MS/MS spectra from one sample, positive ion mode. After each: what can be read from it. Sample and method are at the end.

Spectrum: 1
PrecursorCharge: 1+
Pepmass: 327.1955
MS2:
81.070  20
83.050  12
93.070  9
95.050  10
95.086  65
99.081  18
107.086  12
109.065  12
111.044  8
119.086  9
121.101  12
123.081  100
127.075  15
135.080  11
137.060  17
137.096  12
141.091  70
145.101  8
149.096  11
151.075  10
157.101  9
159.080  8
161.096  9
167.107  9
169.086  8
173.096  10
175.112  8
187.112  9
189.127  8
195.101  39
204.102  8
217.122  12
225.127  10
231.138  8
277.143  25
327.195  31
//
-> Ion formula C21H27O3+; adduct and structure open. Eluted at 440 s.
Peak formulas, by exact mass: 327.195: C21H27O3+ (precursor); 231.138: C15H19O2+ (loss of C6H8O); 225.127: C16H17O+ (loss of C5H10O2); 217.122: C14H17O2+ (loss of C7H10O); 195.101: C11H15O3+ (loss of C10H12); 189.127: C13H17O+ (loss of C8H10O2); 187.112: C13H15O+ (loss of C8H12O2); 175.112: C12H15O+ (loss of C9H12O2); 173.096: C12H13O+ (loss of C9H14O2); 169.086: C9H13O3+ (loss of C12H14); 167.107: C10H15O2+ (loss of C11H12O); 161.096: C11H13O+ (loss of C10H14O2); 159.080: C11H11O+ (loss of C10H16O2); 157.101: C12H13+ (loss of C9H14O3); 151.075: C9H11O2+ (loss of C12H16O); 141.091: C8H13O2+ (loss of C13H14O); 137.096: C9H13O+ (loss of C12H14O2); 137.060: C8H9O2+ (loss of C13H18O); 127.075: C7H11O2+; 119.086: C9H11+; 111.044: C6H7O2+; 109.065: C7H9O+; 107.086: C8H11+; 99.081: C6H11O+; 95.086: C7H11+; 95.050: C6H7O+; 93.070: C7H9+; 83.050: C5H7O+; 81.070: C6H9+

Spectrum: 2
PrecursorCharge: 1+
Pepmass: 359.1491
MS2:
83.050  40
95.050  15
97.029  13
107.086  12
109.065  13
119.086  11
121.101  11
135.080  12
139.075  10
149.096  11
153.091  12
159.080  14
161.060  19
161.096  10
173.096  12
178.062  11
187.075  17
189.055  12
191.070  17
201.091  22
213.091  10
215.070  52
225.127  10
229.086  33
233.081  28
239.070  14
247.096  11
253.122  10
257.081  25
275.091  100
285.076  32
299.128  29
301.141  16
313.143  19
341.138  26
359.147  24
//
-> Ion formula C20H23O6+; adduct and structure open. Eluted at 440 s.
Peak formulas, by exact mass: 359.147: C20H23O6+ (precursor); 341.138: C20H21O5+ (loss of H2O); 313.143: C19H21O4+ (loss of CH2O2); 299.128: C18H19O4+ (loss of C2H4O2); 285.076: C16H13O5+ (loss of C4H10O); 275.091: C15H15O5+ (loss of C5H8O); 257.081: C15H13O4+ (loss of C5H10O2); 253.122: C17H17O2+ (loss of C3H6O4); 247.096: C14H15O4+ (loss of C6H8O2); 239.070: C15H11O3+ (loss of C5H12O3); 233.081: C13H13O4+ (loss of C7H10O2); 229.086: C14H13O3+ (loss of C6H10O3); 225.127: C16H17O+ (loss of C4H6O5); 215.070: C13H11O3+ (loss of C7H12O3); 213.091: C14H13O2+ (loss of C6H10O4); 201.091: C13H13O2+ (loss of C7H10O4); 191.070: C11H11O3+ (loss of C9H12O3); 189.055: C11H9O3+ (loss of C9H14O3); 187.075: C12H11O2+ (loss of C8H12O4); 178.062: C10H10O3+•; 173.096: C12H13O+ (loss of C8H10O5); 161.096: C11H13O+ (loss of C9H10O5); 161.060: C10H9O2+ (loss of C10H14O4); 159.080: C11H11O+; 153.091: C9H13O2+; 139.075: C8H11O2+; 119.086: C9H11+; 109.065: C7H9O+; 107.086: C8H11+; 97.029: C5H5O2+; 95.050: C6H7O+; 83.050: C5H7O+

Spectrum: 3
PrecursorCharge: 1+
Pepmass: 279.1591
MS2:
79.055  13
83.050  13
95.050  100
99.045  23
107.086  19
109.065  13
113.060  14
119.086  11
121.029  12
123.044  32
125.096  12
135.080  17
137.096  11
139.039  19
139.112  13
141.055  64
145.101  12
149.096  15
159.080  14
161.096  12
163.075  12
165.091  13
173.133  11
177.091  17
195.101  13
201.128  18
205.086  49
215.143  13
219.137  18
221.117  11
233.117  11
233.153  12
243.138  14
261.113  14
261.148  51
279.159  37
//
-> Ion formula C16H23O4+; adduct and structure open. Eluted at 440 s.
Peak formulas, by exact mass: 279.159: C16H23O4+ (precursor); 261.148: C16H21O3+ (loss of H2O); 243.138: C16H19O2+ (loss of 2 H2O); 233.153: C15H21O2+ (loss of CH2O2); 233.117: C14H17O3+ (loss of C2H6O); 221.117: C13H17O3+ (loss of C3H6O); 215.143: C15H19O+ (loss of CH2O2 + H2O); 205.086: C12H13O3+ (loss of C4H10O); 201.128: C14H17O+ (loss of C2H6O3); 195.101: C11H15O3+ (loss of C5H8O); 177.091: C11H13O2+ (loss of C5H10O2); 173.133: C13H17+ (loss of C3H6O4); 165.091: C10H13O2+ (loss of C6H10O2); 163.075: C10H11O2+ (loss of C6H12O2); 161.096: C11H13O+ (loss of C5H10O3); 159.080: C11H11O+ (loss of C5H12O3); 141.055: C7H9O3+ (loss of C9H14O); 139.112: C9H15O+ (loss of C7H8O3); 139.039: C7H7O3+ (loss of C9H16O); 137.096: C9H13O+ (loss of C7H10O3); 125.096: C8H13O+ (loss of C8H10O3); 123.044: C7H7O2+ (loss of C9H16O2); 121.029: C7H5O2+ (loss of C9H18O2); 119.086: C9H11+ (loss of C7H12O4); 113.060: C6H9O2+ (loss of C10H14O2); 109.065: C7H9O+ (loss of C9H14O3); 107.086: C8H11+ (loss of C8H12O4); 99.045: C5H7O2+ (loss of C11H16O2); 95.050: C6H7O+ (loss of C10H16O3); 83.050: C5H7O+ (loss of C11H16O3); 79.055: C6H7+

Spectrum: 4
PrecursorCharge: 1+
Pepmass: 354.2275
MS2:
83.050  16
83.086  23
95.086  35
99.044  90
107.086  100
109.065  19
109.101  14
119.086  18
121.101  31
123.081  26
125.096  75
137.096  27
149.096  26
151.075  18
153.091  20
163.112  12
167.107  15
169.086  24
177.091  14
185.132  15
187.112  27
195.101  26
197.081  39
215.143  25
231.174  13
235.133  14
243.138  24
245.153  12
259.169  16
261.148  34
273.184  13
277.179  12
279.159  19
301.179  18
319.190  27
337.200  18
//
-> Ion formula C19H32NO5+; adduct and structure open. Eluted at 441 s.
Peak formulas, by exact mass: 337.200: C19H29O5+ (loss of NH3); 319.190: C19H27O4+ (loss of H2O + NH3); 301.179: C19H25O3+ (loss of 2 H2O + NH3); 279.159: C16H23O4+ (loss of C3H9NO); 277.179: C17H25O3+ (loss of C2H7NO2); 273.184: C18H25O2+ (loss of CH7NO3); 261.148: C16H21O3+ (loss of C3H11NO2); 259.169: C17H23O2+ (loss of C2H9NO3); 245.153: C16H21O2+ (loss of C3H11NO3); 243.138: C16H19O2+ (loss of C3H13NO3); 235.133: C14H19O3+ (loss of C5H13NO2); 231.174: C16H23O+ (loss of C3H9NO4); 197.081: C10H13O4+ (loss of C9H19NO); 195.101: C11H15O3+ (loss of C8H17NO2); 187.112: C13H15O+ (loss of C6H17NO4); 185.132: C14H17+ (loss of C5H15NO5); 177.091: C11H13O2+ (loss of C8H19NO3); 169.086: C9H13O3+ (loss of C10H19NO2); 167.107: C10H15O2+ (loss of C9H17NO3); 163.112: C11H15O+ (loss of C8H17NO4); 153.091: C9H13O2+; 151.075: C9H11O2+; 137.096: C9H13O+; 125.096: C8H13O+; 119.086: C9H11+; 109.101: C8H13+; 109.065: C7H9O+; 107.086: C8H11+; 99.044: C5H7O2+; 95.086: C7H11+; 83.086: C6H11+; 83.050: C5H7O+

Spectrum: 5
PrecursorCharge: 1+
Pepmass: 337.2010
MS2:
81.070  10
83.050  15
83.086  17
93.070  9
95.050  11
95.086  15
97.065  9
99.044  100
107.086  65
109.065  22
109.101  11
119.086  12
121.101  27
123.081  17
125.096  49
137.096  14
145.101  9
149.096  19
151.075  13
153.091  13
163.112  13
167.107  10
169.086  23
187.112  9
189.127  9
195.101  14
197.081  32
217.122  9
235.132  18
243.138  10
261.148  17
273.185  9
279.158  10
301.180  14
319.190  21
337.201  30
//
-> Ion formula C19H29O5+; adduct and structure open. Eluted at 442 s.
Peak formulas, by exact mass: 337.201: C19H29O5+ (precursor); 319.190: C19H27O4+ (loss of H2O); 301.180: C19H25O3+ (loss of 2 H2O); 273.185: C18H25O2+ (loss of CH2O2 + H2O); 261.148: C16H21O3+ (loss of C3H8O2); 243.138: C16H19O2+ (loss of C3H10O3); 235.132: C14H19O3+ (loss of C5H10O2); 217.122: C14H17O2+ (loss of C5H12O3); 197.081: C10H13O4+ (loss of C9H16O); 195.101: C11H15O3+ (loss of C8H14O2); 189.127: C13H17O+ (loss of C6H12O4); 187.112: C13H15O+ (loss of C6H14O4); 169.086: C9H13O3+ (loss of C10H16O2); 167.107: C10H15O2+ (loss of C9H14O3); 163.112: C11H15O+ (loss of C8H14O4); 153.091: C9H13O2+ (loss of C10H16O3); 151.075: C9H11O2+ (loss of C10H18O3); 137.096: C9H13O+; 125.096: C8H13O+; 119.086: C9H11+; 109.101: C8H13+; 109.065: C7H9O+; 107.086: C8H11+; 99.044: C5H7O2+; 97.065: C6H9O+; 95.086: C7H11+; 95.050: C6H7O+; 93.070: C7H9+; 83.086: C6H11+; 83.050: C5H7O+; 81.070: C6H9+

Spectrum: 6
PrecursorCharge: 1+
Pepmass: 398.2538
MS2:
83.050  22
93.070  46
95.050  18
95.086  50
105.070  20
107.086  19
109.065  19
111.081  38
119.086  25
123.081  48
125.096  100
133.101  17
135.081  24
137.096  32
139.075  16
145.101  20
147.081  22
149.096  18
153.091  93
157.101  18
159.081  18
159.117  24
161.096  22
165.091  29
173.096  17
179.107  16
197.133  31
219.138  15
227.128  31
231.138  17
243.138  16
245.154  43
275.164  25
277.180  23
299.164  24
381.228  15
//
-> C21H36NO6+; most likely C21H32O6 as [M+NH4]+. No structure assigned. Eluted at 443 s.
Peak formulas, by exact mass: 381.228: C21H33O6+ (loss of NH3); 299.164: C19H23O3+ (loss of C2H13NO3); 277.180: C17H25O3+ (loss of C4H11NO3); 227.128: C12H19O4+ (loss of C9H17NO2); 219.138: C14H19O2+ (loss of C7H17NO4); 197.133: C15H17+; 179.107: C11H15O2+; 173.096: C12H13O+; 165.091: C10H13O2+; 161.096: C11H13O+; 159.117: C12H15+; 159.081: C11H11O+; 157.101: C12H13+; 153.091: C9H13O2+; 147.081: C10H11O+; 139.075: C8H11O2+; 137.096: C9H13O+; 125.096: C8H13O+; 119.086: C9H11+; 111.081: C7H11O+; 109.065: C7H9O+; 107.086: C8H11+; 105.070: C8H9+; 95.086: C7H11+; 95.050: C6H7O+; 93.070: C7H9+; 83.050: C5H7O+

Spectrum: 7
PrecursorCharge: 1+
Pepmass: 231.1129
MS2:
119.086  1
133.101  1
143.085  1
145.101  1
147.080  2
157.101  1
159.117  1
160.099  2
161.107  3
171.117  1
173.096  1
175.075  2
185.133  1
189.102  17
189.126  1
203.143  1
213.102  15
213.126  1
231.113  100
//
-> C13H15N2O2+; most likely C13H14N2O2 as [M+H]+. No structure assigned. Eluted at 443 s.
Peak formulas, by exact mass: 231.113: C13H15N2O2+ (precursor); 213.102: C13H13N2O+ (loss of H2O); 189.102: C11H13N2O+ (loss of C2H2O); 175.075: C11H11O2+ (loss of C2H4N2); 173.096: C12H13O+ (loss of CH2N2O); 161.107: C10H13N2+ (loss of C3H2O2); 159.117: C12H15+ (loss of CN2O2); 157.101: C12H13+ (loss of CH2N2O2); 147.080: C10H11O+ (loss of C3H4N2O); 143.085: C11H11+ (loss of C2H4N2O2); 119.086: C9H11+ (loss of C4H4N2O2)

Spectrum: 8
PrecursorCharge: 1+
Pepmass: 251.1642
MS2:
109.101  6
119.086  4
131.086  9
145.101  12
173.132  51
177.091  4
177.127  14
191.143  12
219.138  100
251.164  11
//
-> C15H23O3+; most likely C15H22O3 as [M+H]+. No structure assigned. Eluted at 444 s.
Peak formulas, by exact mass: 251.164: C15H23O3+ (precursor); 219.138: C14H19O2+ (loss of CH4O); 191.143: C13H19O+ (loss of C2H4O2); 177.127: C12H17O+ (loss of C3H6O2); 177.091: C11H13O2+ (loss of C4H10O); 173.132: C13H17+ (loss of C2H6O3); 131.086: C10H11+ (loss of C5H12O3); 119.086: C9H11+ (loss of C6H12O3); 109.101: C8H13+ (loss of C7H10O3)

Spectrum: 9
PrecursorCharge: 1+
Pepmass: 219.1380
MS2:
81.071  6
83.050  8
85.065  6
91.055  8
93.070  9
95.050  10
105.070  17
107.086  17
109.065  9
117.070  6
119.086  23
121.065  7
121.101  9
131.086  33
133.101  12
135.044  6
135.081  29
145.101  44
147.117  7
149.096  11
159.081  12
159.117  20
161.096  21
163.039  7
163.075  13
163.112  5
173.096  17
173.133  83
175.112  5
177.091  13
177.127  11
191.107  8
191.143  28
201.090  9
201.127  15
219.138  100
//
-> Ion formula C14H19O2+; adduct and structure open. Possibly an in-source product of scan 3. Eluted at 444 s.
Peak formulas, by exact mass: 219.138: C14H19O2+ (precursor); 201.127: C14H17O+ (loss of H2O); 191.143: C13H19O+ (loss of CO); 191.107: C12H15O2+ (loss of C2H4); 177.127: C12H17O+ (loss of C2H2O); 177.091: C11H13O2+ (loss of C3H6); 175.112: C12H15O+ (loss of C2H4O); 173.133: C13H17+ (loss of CH2O2); 173.096: C12H13O+ (loss of C2H6O); 163.112: C11H15O+ (loss of C3H4O); 163.075: C10H11O2+ (loss of C4H8); 161.096: C11H13O+ (loss of C3H6O); 159.117: C12H15+ (loss of C2H4O2); 159.081: C11H11O+ (loss of C3H8O); 147.117: C11H15+ (loss of C3H4O2); 135.044: C8H7O2+ (loss of C6H12); 131.086: C10H11+ (loss of C4H8O2); 121.065: C8H9O+ (loss of C6H10O); 119.086: C9H11+ (loss of C5H8O2); 117.070: C9H9+ (loss of C5H10O2); 109.065: C7H9O+ (loss of C7H10O); 107.086: C8H11+ (loss of C6H8O2); 105.070: C8H9+ (loss of C6H10O2); 95.050: C6H7O+ (loss of C8H12O); 93.070: C7H9+ (loss of C7H10O2); 91.055: C7H7+ (loss of C7H12O2); 85.065: C5H9O+ (loss of C9H10O); 83.050: C5H7O+ (loss of C9H12O); 81.071: C6H9+ (loss of C8H10O2)

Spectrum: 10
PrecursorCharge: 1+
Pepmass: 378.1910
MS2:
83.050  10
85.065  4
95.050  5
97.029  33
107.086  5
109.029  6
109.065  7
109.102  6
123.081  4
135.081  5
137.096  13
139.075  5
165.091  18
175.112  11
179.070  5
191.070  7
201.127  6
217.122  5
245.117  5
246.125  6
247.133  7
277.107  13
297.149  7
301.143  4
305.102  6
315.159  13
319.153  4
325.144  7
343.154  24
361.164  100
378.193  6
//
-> C20H28NO6+; most likely C20H24O6 as [M+NH4]+. No structure assigned. Eluted at 445 s.
Peak formulas, by exact mass: 378.193: C20H28NO6+ (precursor); 361.164: C20H25O6+ (loss of NH3); 343.154: C20H23O5+ (loss of H2O + NH3); 325.144: C20H21O4+ (loss of 2 H2O + NH3); 319.153: C18H23O5+ (loss of C2H5NO); 315.159: C19H23O4+ (loss of CH5NO2); 305.102: C16H17O6+ (loss of C4H11N); 301.143: C18H21O4+ (loss of C2H7NO2); 297.149: C19H21O3+ (loss of CH7NO3); 277.107: C15H17O5+ (loss of C5H11NO); 247.133: C15H19O3+ (loss of C5H9NO3); 245.117: C15H17O3+ (loss of C5H11NO3); 217.122: C14H17O2+ (loss of C6H11NO4); 201.127: C14H17O+ (loss of C6H11NO5); 191.070: C11H11O3+ (loss of C9H17NO3); 179.070: C10H11O3+ (loss of C10H17NO3); 175.112: C12H15O+; 165.091: C10H13O2+; 139.075: C8H11O2+; 137.096: C9H13O+; 109.102: C8H13+; 109.065: C7H9O+; 109.029: C6H5O2+; 107.086: C8H11+; 97.029: C5H5O2+; 95.050: C6H7O+; 85.065: C5H9O+; 83.050: C5H7O+

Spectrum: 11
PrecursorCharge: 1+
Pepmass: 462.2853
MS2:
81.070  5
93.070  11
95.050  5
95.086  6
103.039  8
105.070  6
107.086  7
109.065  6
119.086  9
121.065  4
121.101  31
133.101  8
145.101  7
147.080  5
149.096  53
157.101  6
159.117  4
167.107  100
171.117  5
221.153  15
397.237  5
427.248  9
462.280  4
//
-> C26H40NO6+; most likely C26H36O6 as [M+NH4]+. No structure assigned. Eluted at 445 s.
Peak formulas, by exact mass: 462.280: C26H40NO6+ (precursor); 427.248: C26H35O5+ (loss of H2O + NH3); 397.237: C25H33O4+ (loss of CH7NO2); 221.153: C14H21O2+; 171.117: C13H15+; 167.107: C10H15O2+; 159.117: C12H15+; 157.101: C12H13+; 147.080: C10H11O+; 121.065: C8H9O+; 119.086: C9H11+; 109.065: C7H9O+; 107.086: C8H11+; 105.070: C8H9+; 103.039: C4H7O3+; 95.086: C7H11+; 95.050: C6H7O+; 93.070: C7H9+; 81.070: C6H9+

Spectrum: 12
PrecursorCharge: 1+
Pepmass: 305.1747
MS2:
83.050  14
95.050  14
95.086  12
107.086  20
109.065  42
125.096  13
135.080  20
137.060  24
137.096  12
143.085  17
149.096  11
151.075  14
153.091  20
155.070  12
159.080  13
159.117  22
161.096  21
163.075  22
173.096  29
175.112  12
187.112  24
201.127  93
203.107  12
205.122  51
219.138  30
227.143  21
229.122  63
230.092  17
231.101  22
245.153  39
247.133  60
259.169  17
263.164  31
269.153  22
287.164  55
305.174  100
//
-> Ion formula C18H25O4+; adduct and structure open. Eluted at 445 s.
Peak formulas, by exact mass: 305.174: C18H25O4+ (precursor); 287.164: C18H23O3+ (loss of H2O); 269.153: C18H21O2+ (loss of 2 H2O); 263.164: C16H23O3+ (loss of C2H2O); 259.169: C17H23O2+ (loss of CH2O2); 247.133: C15H19O3+ (loss of C3H6O); 245.153: C16H21O2+ (loss of C2H4O2); 231.101: C14H15O3+ (loss of C4H10O); 229.122: C15H17O2+ (loss of C3H8O2); 227.143: C16H19O+ (loss of C2H6O3); 219.138: C14H19O2+ (loss of C4H6O2); 205.122: C13H17O2+ (loss of C5H8O2); 203.107: C13H15O2+ (loss of C5H10O2); 201.127: C14H17O+ (loss of C4H8O3); 187.112: C13H15O+ (loss of C5H10O3); 175.112: C12H15O+ (loss of C6H10O3); 173.096: C12H13O+ (loss of C6H12O3); 163.075: C10H11O2+ (loss of C8H14O2); 161.096: C11H13O+ (loss of C7H12O3); 159.117: C12H15+ (loss of C6H10O4); 159.080: C11H11O+ (loss of C7H14O3); 155.070: C8H11O3+ (loss of C10H14O); 153.091: C9H13O2+ (loss of C9H12O2); 151.075: C9H11O2+ (loss of C9H14O2); 143.085: C11H11+ (loss of C7H14O4); 137.096: C9H13O+ (loss of C9H12O3); 137.060: C8H9O2+ (loss of C10H16O2); 125.096: C8H13O+ (loss of C10H12O3); 109.065: C7H9O+ (loss of C11H16O3); 107.086: C8H11+ (loss of C10H14O4); 95.086: C7H11+; 95.050: C6H7O+; 83.050: C5H7O+

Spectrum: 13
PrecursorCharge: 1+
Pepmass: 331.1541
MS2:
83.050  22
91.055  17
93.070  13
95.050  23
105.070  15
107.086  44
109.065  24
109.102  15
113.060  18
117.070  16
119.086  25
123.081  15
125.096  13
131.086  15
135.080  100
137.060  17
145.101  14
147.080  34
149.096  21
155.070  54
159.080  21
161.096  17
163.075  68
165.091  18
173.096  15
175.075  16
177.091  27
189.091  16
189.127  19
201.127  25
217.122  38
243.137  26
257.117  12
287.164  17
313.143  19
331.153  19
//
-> Ion formula C19H23O5+; adduct and structure open. Eluted at 446 s.
Peak formulas, by exact mass: 331.153: C19H23O5+ (precursor); 313.143: C19H21O4+ (loss of H2O); 287.164: C18H23O3+ (loss of CO2); 257.117: C16H17O3+ (loss of C3H6O2); 243.137: C16H19O2+ (loss of C3H4O3); 217.122: C14H17O2+ (loss of C5H6O3); 201.127: C14H17O+ (loss of C5H6O4); 189.127: C13H17O+ (loss of C6H6O4); 189.091: C12H13O2+ (loss of C7H10O3); 177.091: C11H13O2+ (loss of C8H10O3); 175.075: C11H11O2+ (loss of C8H12O3); 173.096: C12H13O+ (loss of C7H10O4); 165.091: C10H13O2+ (loss of C9H10O3); 163.075: C10H11O2+ (loss of C9H12O3); 161.096: C11H13O+ (loss of C8H10O4); 159.080: C11H11O+ (loss of C8H12O4); 155.070: C8H11O3+ (loss of C11H12O2); 147.080: C10H11O+ (loss of C9H12O4); 137.060: C8H9O2+ (loss of C11H14O3); 131.086: C10H11+; 125.096: C8H13O+; 119.086: C9H11+; 117.070: C9H9+; 113.060: C6H9O2+; 109.102: C8H13+; 109.065: C7H9O+; 107.086: C8H11+; 105.070: C8H9+; 95.050: C6H7O+; 93.070: C7H9+; 91.055: C7H7+; 83.050: C5H7O+

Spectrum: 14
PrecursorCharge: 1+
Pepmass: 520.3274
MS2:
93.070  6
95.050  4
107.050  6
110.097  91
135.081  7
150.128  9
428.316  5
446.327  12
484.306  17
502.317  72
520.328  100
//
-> Ion formula C29H46NO7+; adduct and structure open. Eluted at 447 s.
Peak formulas, by exact mass: 520.328: C29H46NO7+ (precursor); 502.317: C29H44NO6+ (loss of H2O); 484.306: C29H42NO5+ (loss of 2 H2O); 446.327: C27H44NO4+ (loss of C2H2O3); 428.316: C27H42NO3+ (loss of C2H4O4); 150.128: C10H16N+; 110.097: C7H12N+; 107.050: C7H7O+; 95.050: C6H7O+; 93.070: C7H9+

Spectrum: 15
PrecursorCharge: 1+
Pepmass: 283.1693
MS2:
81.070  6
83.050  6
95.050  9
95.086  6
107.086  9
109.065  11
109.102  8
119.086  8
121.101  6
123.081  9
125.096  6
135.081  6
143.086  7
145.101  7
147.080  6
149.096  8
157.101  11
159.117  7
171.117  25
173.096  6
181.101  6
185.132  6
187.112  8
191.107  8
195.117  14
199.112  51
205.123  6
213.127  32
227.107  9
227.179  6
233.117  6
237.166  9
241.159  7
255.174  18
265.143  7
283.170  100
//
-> Ion formula C19H23O2+; adduct and structure open. Eluted at 447 s.
Peak formulas, by exact mass: 283.170: C19H23O2+ (precursor); 255.174: C18H23O+ (loss of CO); 241.159: C17H21O+ (loss of C2H2O); 227.179: C17H23+ (loss of C2O2); 227.107: C15H15O2+ (loss of C4H8); 213.127: C15H17O+ (loss of C4H6O); 205.123: C13H17O2+ (loss of C6H6); 199.112: C14H15O+ (loss of C5H8O); 195.117: C15H15+ (loss of C4H8O2); 191.107: C12H15O2+ (loss of C7H8); 187.112: C13H15O+ (loss of C6H8O); 185.132: C14H17+ (loss of C5H6O2); 181.101: C14H13+ (loss of C5H10O2); 173.096: C12H13O+ (loss of C7H10O); 171.117: C13H15+ (loss of C6H8O2); 159.117: C12H15+ (loss of C7H8O2); 157.101: C12H13+ (loss of C7H10O2); 147.080: C10H11O+ (loss of C9H12O); 143.086: C11H11+ (loss of C8H12O2); 125.096: C8H13O+ (loss of C11H10O); 119.086: C9H11+ (loss of C10H12O2); 109.102: C8H13+ (loss of C11H10O2); 109.065: C7H9O+ (loss of C12H14O); 107.086: C8H11+ (loss of C11H12O2); 95.086: C7H11+ (loss of C12H12O2); 95.050: C6H7O+ (loss of C13H16O); 83.050: C5H7O+; 81.070: C6H9+

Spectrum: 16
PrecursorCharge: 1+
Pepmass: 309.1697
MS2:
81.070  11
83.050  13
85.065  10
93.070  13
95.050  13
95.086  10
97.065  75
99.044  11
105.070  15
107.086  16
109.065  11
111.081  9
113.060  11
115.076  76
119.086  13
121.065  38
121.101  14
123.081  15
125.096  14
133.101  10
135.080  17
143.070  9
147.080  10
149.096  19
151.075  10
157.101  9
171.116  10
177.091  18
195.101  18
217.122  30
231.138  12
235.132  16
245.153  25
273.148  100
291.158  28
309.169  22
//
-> Ion formula C17H25O5+; adduct and structure open. Eluted at 447 s.
Peak formulas, by exact mass: 309.169: C17H25O5+ (precursor); 273.148: C17H21O3+ (loss of 2 H2O); 245.153: C16H21O2+ (loss of CH2O2 + H2O); 235.132: C14H19O3+ (loss of C3H6O2); 231.138: C15H19O2+ (loss of C2H6O3); 217.122: C14H17O2+ (loss of C3H8O3); 195.101: C11H15O3+ (loss of C6H10O2); 177.091: C11H13O2+ (loss of C6H12O3); 171.116: C13H15+ (loss of C4H10O5); 157.101: C12H13+ (loss of C5H12O5); 151.075: C9H11O2+ (loss of C8H14O3); 147.080: C10H11O+ (loss of C7H14O4); 143.070: C7H11O3+ (loss of C10H14O2); 125.096: C8H13O+ (loss of C9H12O4); 121.065: C8H9O+ (loss of C9H16O4); 119.086: C9H11+ (loss of C8H14O5); 115.076: C6H11O2+ (loss of C11H14O3); 113.060: C6H9O2+ (loss of C11H16O3); 111.081: C7H11O+ (loss of C10H14O4); 109.065: C7H9O+; 107.086: C8H11+; 105.070: C8H9+; 99.044: C5H7O2+; 97.065: C6H9O+; 95.086: C7H11+; 95.050: C6H7O+; 93.070: C7H9+; 85.065: C5H9O+; 83.050: C5H7O+; 81.070: C6H9+

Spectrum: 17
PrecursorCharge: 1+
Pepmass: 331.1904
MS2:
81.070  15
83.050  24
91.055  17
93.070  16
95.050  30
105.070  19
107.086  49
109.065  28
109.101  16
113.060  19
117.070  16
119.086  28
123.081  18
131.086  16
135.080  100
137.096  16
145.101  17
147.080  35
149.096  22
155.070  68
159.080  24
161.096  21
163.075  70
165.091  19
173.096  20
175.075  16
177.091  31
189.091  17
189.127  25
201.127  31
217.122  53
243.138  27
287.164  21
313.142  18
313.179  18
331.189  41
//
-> Ion formula C20H27O4+; adduct and structure open. Eluted at 448 s.
Peak formulas, by exact mass: 331.189: C20H27O4+ (precursor); 313.179: C20H25O3+ (loss of H2O); 287.164: C18H23O3+ (loss of C2H4O); 243.138: C16H19O2+ (loss of C4H8O2); 217.122: C14H17O2+ (loss of C6H10O2); 201.127: C14H17O+ (loss of C6H10O3); 189.127: C13H17O+ (loss of C7H10O3); 189.091: C12H13O2+ (loss of C8H14O2); 177.091: C11H13O2+ (loss of C9H14O2); 175.075: C11H11O2+ (loss of C9H16O2); 173.096: C12H13O+ (loss of C8H14O3); 165.091: C10H13O2+ (loss of C10H14O2); 163.075: C10H11O2+ (loss of C10H16O2); 161.096: C11H13O+ (loss of C9H14O3); 159.080: C11H11O+ (loss of C9H16O3); 155.070: C8H11O3+ (loss of C12H16O); 147.080: C10H11O+ (loss of C10H16O3); 137.096: C9H13O+ (loss of C11H14O3); 131.086: C10H11+; 119.086: C9H11+; 117.070: C9H9+; 113.060: C6H9O2+; 109.101: C8H13+; 109.065: C7H9O+; 107.086: C8H11+; 105.070: C8H9+; 95.050: C6H7O+; 93.070: C7H9+; 91.055: C7H7+; 83.050: C5H7O+; 81.070: C6H9+

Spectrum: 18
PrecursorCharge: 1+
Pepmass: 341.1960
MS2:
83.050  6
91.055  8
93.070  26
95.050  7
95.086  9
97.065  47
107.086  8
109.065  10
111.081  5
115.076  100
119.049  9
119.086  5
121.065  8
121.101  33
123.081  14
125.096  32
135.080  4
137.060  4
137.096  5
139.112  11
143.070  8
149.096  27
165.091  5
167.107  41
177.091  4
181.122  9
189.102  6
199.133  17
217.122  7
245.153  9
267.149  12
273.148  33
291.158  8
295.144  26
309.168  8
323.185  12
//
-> Ion formula C18H29O6+; adduct and structure open. Eluted at 449 s.
Peak formulas, by exact mass: 323.185: C18H27O5+ (loss of H2O); 291.158: C17H23O4+ (loss of CH6O2); 273.148: C17H21O3+ (loss of CH8O3); 245.153: C16H21O2+ (loss of C2H8O4); 199.133: C11H19O3+ (loss of C7H10O3); 181.122: C11H17O2+ (loss of C7H12O4); 177.091: C11H13O2+ (loss of C7H16O4); 167.107: C10H15O2+ (loss of C8H14O4); 165.091: C10H13O2+ (loss of C8H16O4); 143.070: C7H11O3+ (loss of C11H18O3); 139.112: C9H15O+; 137.096: C9H13O+; 137.060: C8H9O2+; 125.096: C8H13O+; 121.065: C8H9O+; 119.086: C9H11+; 119.049: C8H7O+; 115.076: C6H11O2+; 111.081: C7H11O+; 109.065: C7H9O+; 107.086: C8H11+; 97.065: C6H9O+; 95.086: C7H11+; 95.050: C6H7O+; 93.070: C7H9+; 91.055: C7H7+; 83.050: C5H7O+

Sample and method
Source given for the study: Bacillariophyta
Instrument: Q Exactive
Preparation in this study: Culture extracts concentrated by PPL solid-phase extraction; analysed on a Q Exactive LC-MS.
Sample metadata: extract: PPL solid-phase extraction
Dataset: Non-targeted metabolomics of diatom culture extracts
Repository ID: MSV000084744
